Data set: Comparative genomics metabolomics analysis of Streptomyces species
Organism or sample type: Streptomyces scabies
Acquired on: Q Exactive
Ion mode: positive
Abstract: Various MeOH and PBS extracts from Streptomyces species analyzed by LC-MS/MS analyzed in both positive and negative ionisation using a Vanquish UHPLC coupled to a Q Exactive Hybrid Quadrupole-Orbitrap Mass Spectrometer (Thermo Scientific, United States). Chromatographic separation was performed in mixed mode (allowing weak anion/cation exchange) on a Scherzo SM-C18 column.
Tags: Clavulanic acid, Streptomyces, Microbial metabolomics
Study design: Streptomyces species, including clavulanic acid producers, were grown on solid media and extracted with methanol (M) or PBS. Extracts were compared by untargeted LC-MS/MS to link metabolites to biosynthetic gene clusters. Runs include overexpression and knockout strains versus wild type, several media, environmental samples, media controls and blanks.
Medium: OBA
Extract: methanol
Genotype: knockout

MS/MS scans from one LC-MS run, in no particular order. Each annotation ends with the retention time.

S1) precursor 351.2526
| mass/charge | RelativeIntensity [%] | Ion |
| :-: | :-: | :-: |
| 79.0548 | 42 | C6H7+ |
| 81.0705 | 100 | C6H9+ |
| 93.0703 | 67 | C7H9+ |
| 95.0860 | 77 | C7H11+ |
| 107.0859 | 48 | C8H11+ |
| 109.1015 | 45 | C8H13+ |
| 121.1013 | 48 | C9H13+ |
| 135.1168 | 38 | C10H15+ |
| 243.2106 | 31 | C18H27+ |
| 261.2211 | 90 | C18H29O+ |
ID: C21H35O4+ fits the precursor and fragments; [M+H]+ of C21H34O4. Structure not assigned. Eluted at 10.44 min.

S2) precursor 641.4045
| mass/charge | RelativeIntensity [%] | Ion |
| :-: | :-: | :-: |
| 83.0497 | 58 | C5H7O+ |
| 91.0547 | 27 | C7H7+ |
| 93.0704 | 36 | C7H9+ |
| 95.0496 | 28 | C6H7O+ |
| 95.0861 | 31 | C7H11+ |
| 107.0859 | 80 | C8H11+ |
| 109.0651 | 23 | C7H9O+ |
| 135.0806 | 100 | C9H11O+ |
| 136.0839 | 25 |  |
| 191.1431 | 23 | C13H19O+ |
ID: Formula C38H56O8 ([M+H]+), rings plus double bonds: 11. No structure assigned. Eluted at 10.99 min.

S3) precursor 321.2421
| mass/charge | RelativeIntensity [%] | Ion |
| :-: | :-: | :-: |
| 81.0705 | 32 | C6H9+ |
| 93.0703 | 30 | C7H9+ |
| 95.0860 | 57 | C7H11+ |
| 107.0858 | 39 | C8H11+ |
| 119.0857 | 22 | C9H11+ |
| 145.1011 | 23 | C11H13+ |
| 151.1117 | 22 | C10H15O+ |
| 163.1117 | 21 | C11H15O+ |
| 303.2313 | 100 | C20H31O2+ |
| 321.2404 | 53 | precursor |
ID: Putatively 6-Oxocativic acid (C20H32O3, [M+H]+): CC1=CC(=O)C2C(C)(C)CCCC2(C)C1CCC(C)CC(=O)O The spectrum does not separate it from CC1=C(CCC(C)CC(=O)O)C2(C)CCCC(C)(C)C2C(=O)C1. Class: Lipids and lipid-like molecules > Prenol lipids. Eluted at 11.00 min.

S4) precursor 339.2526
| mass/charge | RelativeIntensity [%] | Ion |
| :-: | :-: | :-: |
| 81.0705 | 29 | C6H9+ |
| 93.0704 | 21 | C7H9+ |
| 107.0859 | 22 | C8H11+ |
| 121.1014 | 23 | C9H13+ |
| 139.1117 | 55 | C9H15O+ |
| 151.1118 | 100 | C10H15O+ |
| 169.1222 | 28 | C10H17O2+ |
| 183.1379 | 31 | C11H19O2+ |
| 321.2396 | 22 |  |
| 339.2508 | 34 | precursor |
ID: The ion is C20H35O4+. Confidence 1.00. Eluted at 10.27 min.

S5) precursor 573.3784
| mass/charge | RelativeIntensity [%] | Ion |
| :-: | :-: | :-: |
| 93.0703 | 42 | C7H9+ |
| 95.0859 | 54 | C7H11+ |
| 107.0859 | 100 | C8H11+ |
| 109.0651 | 44 | C7H9O+ |
| 109.1015 | 66 | C8H13+ |
| 119.0857 | 43 | C9H11+ |
| 121.1013 | 52 | C9H13+ |
| 135.0804 | 92 | C9H11O+ |
| 137.0961 | 51 | C9H13O+ |
| 149.0960 | 50 | C10H13O+ |
ID: Level 3: related to the [M+H-H2O]+ ion of alisol A 24-acetate, CC(=O)OC(C(O)CC(C)C1=C2CC(O)C3C4(C)CCC(=O)C(C)(C)C4CCC3(C)C2(C)CC1)C(C)(C)O, with +C2H2O2 (+58.0055 Da). That gives C34H53O7+. The link is tentative. Eluted at 11.12 min.

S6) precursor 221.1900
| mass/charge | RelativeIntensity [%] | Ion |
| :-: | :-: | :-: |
| 81.0704 | 10 | C6H9+ |
| 83.0861 | 9 | C6H11+ |
| 85.0653 | 100 | C5H9O+ |
| 93.0703 | 5 | C7H9+ |
| 95.0859 | 11 | C7H11+ |
| 99.0808 | 7 | C6H11O+ |
| 107.0858 | 5 | C8H11+ |
| 109.1015 | 15 | C8H13+ |
| 111.1171 | 13 | C8H15+ |
| 113.0963 | 8 | C7H13O+ |
ID: The ion is C15H25O+. Confidence 1.00. Eluted at 11.08 min.

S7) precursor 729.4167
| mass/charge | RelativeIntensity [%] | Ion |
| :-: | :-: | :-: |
| 81.0707 | 2 |  |
| 95.0861 | 3 |  |
| 389.2323 | 2 |  |
| 471.2719 | 6 | C26H40NaO6+ |
| 503.3011 | 8 | C29H43O7+ |
| 515.3016 | 14 | C30H43O7+ |
| 546.2728 | 5 |  |
| 547.2872 | 70 | C28H44NaO9+ |
| 659.3759 | 7 | C35H56NaO10+ |
| 729.4208 | 100 | precursor |
ID: Ion C39H62NaO11+, likely [M+Na]+ of C39H62O11; structure open. Confidence 0.92. Eluted at 11.51 min.

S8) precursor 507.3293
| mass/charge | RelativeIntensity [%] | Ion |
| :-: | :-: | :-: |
| 145.0990 | 31 |  |
| 147.1167 | 29 | C11H15+ |
| 173.1325 | 32 | C13H17+ |
| 251.1792 | 26 | C19H23+ |
| 269.1897 | 38 | C19H25O+ |
| 287.2003 | 100 | C19H27O2+ |
| 329.2107 | 41 | C21H29O3+ |
| 347.2213 | 50 | C21H31O4+ |
| 489.3201 | 26 |  |
| 507.3346 | 59 | precursor |
ID: Ion C29H47O7+, likely [M+H]+ of C29H46O7; structure open. Confidence 0.97. Eluted at 11.17 min.

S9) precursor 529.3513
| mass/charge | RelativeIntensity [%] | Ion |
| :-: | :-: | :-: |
| 81.0705 | 20 | C6H9+ |
| 107.0859 | 35 | C8H11+ |
| 109.0651 | 25 | C7H9O+ |
| 121.1014 | 28 | C9H13+ |
| 125.0963 | 21 | C8H13O+ |
| 135.0804 | 36 | C9H11O+ |
| 139.1117 | 63 | C9H15O+ |
| 167.1066 | 19 | C10H15O2+ |
| 185.1172 | 100 | C10H17O3+ |
| 488.3061 | 62 |  |
ID: The ion is C32H49O6+. Confidence 0.97. Eluted at 11.14 min.

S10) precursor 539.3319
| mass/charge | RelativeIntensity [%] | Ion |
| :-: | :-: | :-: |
| 83.0497 | 60 | C5H7O+ |
| 93.0703 | 50 | C7H9+ |
| 95.0495 | 51 | C6H7O+ |
| 95.0859 | 61 | C7H11+ |
| 105.0702 | 39 | C8H9+ |
| 107.0858 | 100 | C8H11+ |
| 119.0856 | 44 | C9H11+ |
| 133.1011 | 42 | C10H13+ |
| 135.0804 | 43 | C9H11O+ |
| 189.1272 | 48 | C13H17O+ |
ID: Level 4: C31H48O6 | [M+Na]+. Eluted at 11.29 min.

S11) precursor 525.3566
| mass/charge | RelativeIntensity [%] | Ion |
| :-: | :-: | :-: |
| 81.0704 | 18 | C6H9+ |
| 93.0704 | 19 | C7H9+ |
| 95.0860 | 24 | C7H11+ |
| 107.0859 | 47 | C8H11+ |
| 125.0962 | 24 | C8H13O+ |
| 135.0805 | 46 | C9H11O+ |
| 135.1168 | 18 | C10H15+ |
| 153.1273 | 49 | C10H17O+ |
| 199.1328 | 100 | C11H19O3+ |
| 362.2665 | 25 |  |
ID: The ion is C33H49O5+. Confidence 0.99. Eluted at 11.60 min.

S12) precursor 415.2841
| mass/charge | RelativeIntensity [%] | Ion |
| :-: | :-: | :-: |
| 85.0653 | 93 | C5H9O+ |
| 113.0599 | 36 | C6H9O2+ |
| 119.0857 | 32 | C9H11+ |
| 131.0855 | 50 | C10H11+ |
| 145.1011 | 44 | C11H13+ |
| 181.1010 | 36 | C14H13+ |
| 237.1636 | 92 | C18H21+ |
| 255.1741 | 40 | C18H23O+ |
| 273.1846 | 100 | C18H25O2+ |
| 415.2839 | 47 | precursor |
ID: The ion is C26H39O4+. Confidence 1.00. Eluted at 10.96 min.

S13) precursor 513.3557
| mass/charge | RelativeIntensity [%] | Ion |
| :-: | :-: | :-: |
| 81.0704 | 36 | C6H9+ |
| 93.0703 | 26 | C7H9+ |
| 95.0860 | 44 | C7H11+ |
| 107.0859 | 34 | C8H11+ |
| 109.1014 | 25 | C8H13+ |
| 121.1013 | 34 | C9H13+ |
| 125.0962 | 28 | C8H13O+ |
| 139.1117 | 66 | C9H15O+ |
| 167.1066 | 22 | C10H15O2+ |
| 185.1173 | 100 | C10H17O3+ |
ID: The ion is C32H49O5+. Likely class: Prenol lipids. Confidence 0.99. Eluted at 11.37 min.

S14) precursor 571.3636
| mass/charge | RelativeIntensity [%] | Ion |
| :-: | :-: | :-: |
| 83.0497 | 100 | C5H7O+ |
| 93.0704 | 41 | C7H9+ |
| 95.0860 | 57 | C7H11+ |
| 107.0859 | 63 | C8H11+ |
| 109.0651 | 36 | C7H9O+ |
| 119.0857 | 36 | C9H11+ |
| 123.0806 | 32 | C8H11O+ |
| 161.0960 | 34 | C11H13O+ |
| 163.1117 | 80 | C11H15O+ |
| 165.1274 | 35 | C11H17O+ |
ID: Ion C34H51O7+, likely [M+H]+ of C34H50O7; structure open. Confidence 0.99. Eluted at 10.85 min.
Possible structures for C34H50O7 [M+H]+ (probability): carbenoxolone, CC1(C(=O)O)CCC2(C)CCC3(C)C(=CC(=O)C4C5(C)CCC(OC(=O)CCC(=O)O)C(C)(C)C5CCC43C)C2C1 (19%); none of these (81%)

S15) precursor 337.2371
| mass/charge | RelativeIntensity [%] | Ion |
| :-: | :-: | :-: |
| 81.0704 | 77 | C6H9+ |
| 93.0704 | 58 | C7H9+ |
| 95.0860 | 76 | C7H11+ |
| 107.0859 | 61 | C8H11+ |
| 109.1015 | 76 | C8H13+ |
| 121.1013 | 46 | C9H13+ |
| 127.1119 | 100 | C8H15O+ |
| 133.1013 | 42 | C10H13+ |
| 155.1066 | 74 | C9H15O2+ |
| 303.2307 | 61 |  |
ID: The ion is C20H33O4+. Confidence 1.00. Eluted at 10.55 min.

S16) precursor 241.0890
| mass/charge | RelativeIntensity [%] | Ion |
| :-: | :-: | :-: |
| 71.0862 | 40 | C5H11+ |
| 81.0705 | 7 | C6H9+ |
| 93.0703 | 5 | C7H9+ |
| 95.0860 | 7 | C7H11+ |
| 97.0111 | 10 | C5H5S+ |
| 99.0808 | 22 | C6H11O+ |
| 139.0211 | 12 | C7H7OS+ |
| 185.1325 | 5 |  |
| 195.0838 | 12 | C11H15OS+ |
| 241.0891 | 100 | precursor |
ID: Ion C12H17O3S+, likely [M+H]+ of C12H16O3S; structure open. Likely class: Organooxygen compounds. Confidence 0.98. Eluted at 11.39 min.
Possible structures for C12H16O3S [M+H]+ (probability): CCCCCC(=O)c1ccc(CC(=O)O)s1 (in silico) (18%); none of these (82%)

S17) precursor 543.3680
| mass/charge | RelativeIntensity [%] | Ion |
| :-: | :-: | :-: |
| 95.0860 | 22 | C7H11+ |
| 107.0859 | 60 | C8H11+ |
| 109.0651 | 26 | C7H9O+ |
| 121.1013 | 23 | C9H13+ |
| 125.0962 | 35 | C8H13O+ |
| 135.0804 | 83 | C9H11O+ |
| 139.1117 | 44 | C9H15O+ |
| 153.1273 | 47 | C10H17O+ |
| 185.1172 | 70 | C10H17O3+ |
| 199.1327 | 100 | C11H19O3+ |
ID: The ion is C33H51O6+. Confidence 1.00. Eluted at 11.27 min.

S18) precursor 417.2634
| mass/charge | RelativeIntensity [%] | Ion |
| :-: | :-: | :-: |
| 81.0704 | 79 | C6H9+ |
| 93.0704 | 34 | C7H9+ |
| 95.0860 | 53 | C7H11+ |
| 107.0859 | 54 | C8H11+ |
| 109.0651 | 100 | C7H9O+ |
| 109.1015 | 37 | C8H13+ |
| 110.0683 | 40 |  |
| 119.0858 | 34 | C9H11+ |
| 135.0805 | 52 | C9H11O+ |
| 400.2555 | 37 |  |
ID: The ion is C25H37O5+. Confidence 0.99. Eluted at 10.36 min.

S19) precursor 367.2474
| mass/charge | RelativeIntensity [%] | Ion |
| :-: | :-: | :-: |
| 79.0548 | 57 | C6H7+ |
| 81.0705 | 96 | C6H9+ |
| 93.0703 | 75 | C7H9+ |
| 95.0860 | 80 | C7H11+ |
| 97.1016 | 45 | C7H13+ |
| 107.0858 | 68 | C8H11+ |
| 109.1015 | 50 | C8H13+ |
| 121.1013 | 47 | C9H13+ |
| 277.2161 | 100 | C18H29O2+ |
| 333.2047 | 62 |  |
ID: The ion is C21H35O5+. Confidence 0.98. Eluted at 10.14 min.

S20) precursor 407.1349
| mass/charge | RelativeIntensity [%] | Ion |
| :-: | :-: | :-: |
| 111.0556 | 29 | C5H7N2O+ |
| 130.0652 | 17 | C9H8N+ |
| 139.0502 | 100 | C6H7N2O2+ |
| 162.0549 | 11 | C9H8NO2+ |
| 175.0502 | 19 | C9H7N2O2+ |
| 231.0764 | 11 | C12H11N2O3+ |
| 232.0842 | 8 |  |
| 233.0919 | 87 | C12H13N2O3+ |
| 362.1134 | 9 | C20H16N3O4+ |
| 407.1343 | 10 | precursor |
ID: Ion C21H19N4O5+, likely [M+H]+ of C21H18N4O5; structure open. Confidence 0.98. Eluted at 10.39 min.

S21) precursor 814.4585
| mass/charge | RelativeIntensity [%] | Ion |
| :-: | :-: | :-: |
| 81.0341 | 26 | C5H5O+ |
| 85.0290 | 70 | C4H5O2+ |
| 97.0289 | 20 | C5H5O2+ |
| 109.0288 | 53 | C6H5O2+ |
| 127.0391 | 83 | C6H7O3+ |
| 187.0602 | 51 | C8H11O5+ |
| 205.0707 | 100 | C8H13O6+ |
| 253.1949 | 36 | C19H25+ |
| 271.2053 | 23 | C19H27O+ |
| 413.3050 | 37 | C27H41O3+ |
ID: Ion C41H68NO15+, likely [M+NH4]+ of C41H64O15; structure open. Likely class: Steroids and steroid derivatives. Confidence 1.00. Eluted at 10.29 min.

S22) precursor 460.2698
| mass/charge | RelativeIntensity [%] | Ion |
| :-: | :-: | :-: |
| 83.0497 | 3 |  |
| 91.0547 | 4 |  |
| 95.0860 | 3 |  |
| 105.0702 | 3 |  |
| 107.0859 | 12 | C8H11+ |
| 119.0858 | 100 | C9H11+ |
| 135.0805 | 23 | C9H11O+ |
| 139.1117 | 3 |  |
| 185.1175 | 4 |  |
| 415.2111 | 4 | C23H28N4NaO2+ |
ID: C25H35N5NaO2+ fits the precursor and fragments; [M+Na]+ of C25H35N5O2. Structure not assigned. Eluted at 11.20 min.

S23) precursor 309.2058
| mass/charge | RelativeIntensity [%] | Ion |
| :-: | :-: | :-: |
| 71.0862 | 51 |  |
| 79.0548 | 49 | C6H7+ |
| 81.0705 | 80 | C6H9+ |
| 93.0704 | 100 | C7H9+ |
| 95.0860 | 68 | C7H11+ |
| 107.0859 | 64 | C8H11+ |
| 121.1014 | 47 | C9H13+ |
| 133.1012 | 51 | C10H13+ |
| 275.2004 | 88 |  |
| 293.2107 | 88 |  |
ID: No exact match. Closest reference: FA 18:2;O3 ([M+H-2H2O]+ 293.2111), shifted by +15.9949 (+O). Ion formula C18H29O4+. Reads as an extra oxygen (hydroxylated or oxidized form). The link is tentative. Eluted at 10.50 min.

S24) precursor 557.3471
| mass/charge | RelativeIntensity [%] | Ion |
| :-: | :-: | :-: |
| 81.0705 | 50 | C6H9+ |
| 83.0497 | 54 | C5H7O+ |
| 93.0704 | 56 | C7H9+ |
| 95.0860 | 67 | C7H11+ |
| 107.0859 | 100 | C8H11+ |
| 109.0651 | 56 | C7H9O+ |
| 109.1015 | 51 | C8H13+ |
| 119.0858 | 50 | C9H11+ |
| 135.0806 | 82 | C9H11O+ |
| 163.1117 | 63 | C11H15O+ |
ID: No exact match. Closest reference: carbenoxolone, CC1(C(=O)O)CCC2(C)CCC3(C)C(=CC(=O)C4C5(C)CCC(OC(=O)CCC(=O)O)C(C)(C)C5CCC43C)C2C1 ([M+H]+ 571.3629), shifted by -14.0157 (-CH2). That gives C33H48O7 ([M+H]+). The formula is firmer than the structure. Eluted at 10.55 min.

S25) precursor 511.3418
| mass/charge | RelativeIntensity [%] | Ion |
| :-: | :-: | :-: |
| 81.0705 | 16 | C6H9+ |
| 95.0860 | 20 | C7H11+ |
| 107.0859 | 41 | C8H11+ |
| 109.0652 | 16 | C7H9O+ |
| 121.1014 | 24 | C9H13+ |
| 125.0963 | 20 | C8H13O+ |
| 135.0805 | 46 | C9H11O+ |
| 139.1117 | 61 | C9H15O+ |
| 167.1066 | 19 | C10H15O2+ |
| 185.1173 | 100 | C10H17O3+ |
ID: The ion is C32H47O5+. Confidence 1.00. Eluted at 11.12 min.

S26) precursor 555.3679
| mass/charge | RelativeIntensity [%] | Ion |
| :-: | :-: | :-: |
| 93.0703 | 22 | C7H9+ |
| 95.0860 | 31 | C7H11+ |
| 105.0702 | 21 | C8H9+ |
| 107.0858 | 70 | C8H11+ |
| 109.0651 | 29 | C7H9O+ |
| 109.1014 | 37 | C8H13+ |
| 119.0857 | 25 | C9H11+ |
| 121.1013 | 23 | C9H13+ |
| 135.0804 | 100 | C9H11O+ |
| 137.0961 | 22 | C9H13O+ |
ID: Level 3: related to the [M+H-2H2O]+ ion of Cucurbitacin IIb, CC(C)(O)CCC(=O)C(C)(O)C1C(O)CC2(C)C3CC=C4C(CC(O)C(O)C4(C)C)C3(C)C(=O)CC12C, with +C4H6O (+70.0419 Da). Ion formula C34H51O6+. The scaffold is a hypothesis. Eluted at 11.12 min.

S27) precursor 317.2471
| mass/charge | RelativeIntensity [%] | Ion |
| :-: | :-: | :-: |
| 81.0704 | 43 | C6H9+ |
| 93.0703 | 37 | C7H9+ |
| 95.0860 | 42 | C7H11+ |
| 107.0858 | 38 | C8H11+ |
| 109.1015 | 25 | C8H13+ |
| 121.1013 | 43 | C9H13+ |
| 133.1012 | 30 | C10H13+ |
| 135.1168 | 33 | C10H15+ |
| 147.1167 | 26 | C11H15+ |
| 317.2469 | 100 | precursor |
ID: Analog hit: FA 22:5 | [M+H]+ | delta -14.0157 | -CH2. Formula C21H32O2, [M+H]+. Likely change: one CH2 fewer (demethylated form or lower homolog). The formula is firmer than the structure. Eluted at 11.13 min.

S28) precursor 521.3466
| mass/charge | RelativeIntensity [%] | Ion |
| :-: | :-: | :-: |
| 81.0704 | 34 | C6H9+ |
| 93.0703 | 33 | C7H9+ |
| 97.1016 | 36 | C7H13+ |
| 107.0858 | 27 | C8H11+ |
| 125.0962 | 30 | C8H13O+ |
| 449.3046 | 27 | C30H41O3+ |
| 467.3154 | 79 | C30H43O4+ |
| 475.3425 | 30 | C29H47O5+ |
| 485.3261 | 100 | C30H45O5+ |
| 503.3381 | 82 | C30H47O6+ |
ID: The ion is C30H49O7+. Confidence 0.99. Eluted at 11.52 min.

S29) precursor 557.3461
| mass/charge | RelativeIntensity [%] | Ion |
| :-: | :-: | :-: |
| 81.0704 | 55 | C6H9+ |
| 83.0497 | 100 | C5H7O+ |
| 93.0704 | 96 | C7H9+ |
| 95.0860 | 79 | C7H11+ |
| 107.0859 | 91 | C8H11+ |
| 109.0652 | 56 | C7H9O+ |
| 109.1015 | 77 | C8H13+ |
| 123.0806 | 56 | C8H11O+ |
| 133.1012 | 55 | C10H13+ |
| 135.0805 | 57 | C9H11O+ |
ID: Level 3: related to the [M+H]+ ion of Alisol C monoacetate, CC(=O)OC(CC(C)C1=C2CC(O)C3C4(C)CCC(=O)C(C)(C)C4CCC3(C)C2(C)CC1=O)C1OC1(C)C, with +CO (+27.9949 Da). That gives C33H48O7 ([M+H]+). The formula is firmer than the structure. Eluted at 10.93 min.

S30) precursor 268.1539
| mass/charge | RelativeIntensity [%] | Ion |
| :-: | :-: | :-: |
| 71.0862 | 7 | C5H11+ |
| 81.0705 | 6 | C6H9+ |
| 124.0760 | 5 | C7H10NO+ |
| 152.0705 | 6 | C8H10NO2+ |
| 164.1069 | 7 | C10H14NO+ |
| 208.1332 | 100 | C12H18NO2+ |
| 222.1849 | 8 |  |
| 250.1437 | 36 | C14H20NO3+ |
| 250.1828 | 6 |  |
| 268.1543 | 29 | precursor |
ID: The ion is C14H22NO4+. Confidence 0.98. Eluted at 10.53 min.
